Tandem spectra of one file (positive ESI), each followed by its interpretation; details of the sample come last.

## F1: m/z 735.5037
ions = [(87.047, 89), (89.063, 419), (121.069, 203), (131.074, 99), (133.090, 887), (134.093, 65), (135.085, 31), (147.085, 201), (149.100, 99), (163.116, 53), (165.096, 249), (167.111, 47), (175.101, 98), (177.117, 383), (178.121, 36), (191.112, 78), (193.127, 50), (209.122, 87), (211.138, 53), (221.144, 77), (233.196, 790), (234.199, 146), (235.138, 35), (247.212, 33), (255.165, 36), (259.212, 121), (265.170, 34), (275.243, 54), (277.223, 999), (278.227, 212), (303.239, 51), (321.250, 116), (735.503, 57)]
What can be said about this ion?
No confident match or formula. Elutes at 6.6 min.

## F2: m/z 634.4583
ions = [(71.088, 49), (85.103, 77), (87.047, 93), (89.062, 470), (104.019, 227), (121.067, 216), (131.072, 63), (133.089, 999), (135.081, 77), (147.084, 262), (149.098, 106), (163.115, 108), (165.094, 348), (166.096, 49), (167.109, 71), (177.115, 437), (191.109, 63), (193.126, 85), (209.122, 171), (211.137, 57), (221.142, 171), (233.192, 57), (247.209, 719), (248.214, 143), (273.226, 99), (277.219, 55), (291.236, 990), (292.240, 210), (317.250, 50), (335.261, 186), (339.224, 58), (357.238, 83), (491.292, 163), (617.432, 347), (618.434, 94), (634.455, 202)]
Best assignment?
Assigned ions: 291.236 C19H31O2+, 247.209 C17H27O+. Tentative: Nonoxynol-9 (C33H60O10, [M+NH4]+), CCCCCCCCCc1ccc(OCCOCCOCCOCCOCCOCCOCCOCCOCCO)cc1, or a close isomer. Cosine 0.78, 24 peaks. Elutes at 7.0 min.

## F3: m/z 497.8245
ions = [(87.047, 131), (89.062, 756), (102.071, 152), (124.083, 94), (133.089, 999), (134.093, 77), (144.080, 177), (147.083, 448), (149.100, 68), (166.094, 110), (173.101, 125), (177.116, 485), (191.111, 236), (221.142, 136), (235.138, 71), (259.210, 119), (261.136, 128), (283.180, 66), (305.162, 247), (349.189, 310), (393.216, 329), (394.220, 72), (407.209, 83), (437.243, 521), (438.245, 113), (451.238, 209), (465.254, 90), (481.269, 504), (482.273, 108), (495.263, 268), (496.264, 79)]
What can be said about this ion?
Not annotated. Elutes at 6.2 min.

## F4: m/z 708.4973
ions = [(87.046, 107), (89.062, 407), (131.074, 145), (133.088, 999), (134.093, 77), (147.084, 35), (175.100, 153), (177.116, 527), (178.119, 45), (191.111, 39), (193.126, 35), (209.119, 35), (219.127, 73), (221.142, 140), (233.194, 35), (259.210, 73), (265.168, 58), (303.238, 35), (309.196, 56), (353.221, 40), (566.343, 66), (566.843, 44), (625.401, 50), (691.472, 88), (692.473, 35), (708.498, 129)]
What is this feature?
Peaks explained: 691.472 C36H67O12+, 353.221 C16H33O8+, 265.168 C12H25O6+, 259.210 C18H27O+, 87.046 C4H7O2+. Ion formula C36H70NO12+; adduct and structure open. (p = 0.97). Elutes at 6.1 min.

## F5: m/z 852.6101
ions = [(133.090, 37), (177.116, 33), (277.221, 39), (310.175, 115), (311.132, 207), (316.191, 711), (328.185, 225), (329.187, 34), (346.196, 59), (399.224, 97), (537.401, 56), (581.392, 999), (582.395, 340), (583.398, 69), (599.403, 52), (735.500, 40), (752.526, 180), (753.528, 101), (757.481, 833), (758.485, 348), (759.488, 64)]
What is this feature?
Unknown. Elutes at 6.3 min.

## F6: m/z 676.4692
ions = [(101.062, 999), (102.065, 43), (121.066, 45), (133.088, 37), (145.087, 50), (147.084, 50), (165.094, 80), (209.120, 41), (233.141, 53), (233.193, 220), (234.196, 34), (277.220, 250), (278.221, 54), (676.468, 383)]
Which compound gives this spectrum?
Main product ions: 277.220 C18H29O2+, 233.193 C16H25O+, 233.141 C11H21O5+, 145.087 C7H13O3+, 121.066 C8H9O+, 101.062 C5H9O2+. Likely formula C35H62O11 ([M+NH4]+, ion C35H66NO11+). Likely class: Benzene and substituted derivatives. (p = 0.99). Elutes at 7.4 min.
Ranked candidates for C35H62O11 [M+NH4]+: CCC(=O)OCCOCCOCCOCCOCCOCCOCCOCCOCCOc1ccc(C(C)(C)CC(C)(C)C)cc1 (in silico): 11% | none of these: 89%

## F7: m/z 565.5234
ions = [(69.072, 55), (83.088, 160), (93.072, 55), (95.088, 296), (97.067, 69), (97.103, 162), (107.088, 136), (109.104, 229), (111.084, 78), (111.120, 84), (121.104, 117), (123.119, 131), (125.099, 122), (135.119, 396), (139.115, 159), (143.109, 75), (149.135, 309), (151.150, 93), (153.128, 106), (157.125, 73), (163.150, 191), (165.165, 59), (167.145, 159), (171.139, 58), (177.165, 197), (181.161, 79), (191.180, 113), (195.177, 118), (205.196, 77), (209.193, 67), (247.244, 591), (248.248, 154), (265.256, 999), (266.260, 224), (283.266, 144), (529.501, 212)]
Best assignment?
Fragment formulas: 529.501 C36H65O2+, 265.256 C18H33O+, 247.244 C18H31+, 149.135 C11H17+, 135.119 C10H15+, 109.104 C8H13+. Ion formula C36H69O4+; adduct and structure open. Likely class: Fatty Acyls. (p = 1.00). Elutes at 8.4 min.

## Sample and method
Source: Homo sapiens
Acquired on: maXis
Study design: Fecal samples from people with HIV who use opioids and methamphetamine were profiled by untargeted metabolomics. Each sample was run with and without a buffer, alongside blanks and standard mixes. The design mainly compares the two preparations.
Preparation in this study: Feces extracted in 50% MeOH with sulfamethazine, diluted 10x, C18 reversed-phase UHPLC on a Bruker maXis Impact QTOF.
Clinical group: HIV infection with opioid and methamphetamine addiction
Method: C18 RP-UHPLC, Bruker maXis Impact
Material: feces
Extract: 50% methanol
Treatment: with buffer
Data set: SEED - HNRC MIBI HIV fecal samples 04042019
Tags: CMI, SEED, HIV, fecal, Human
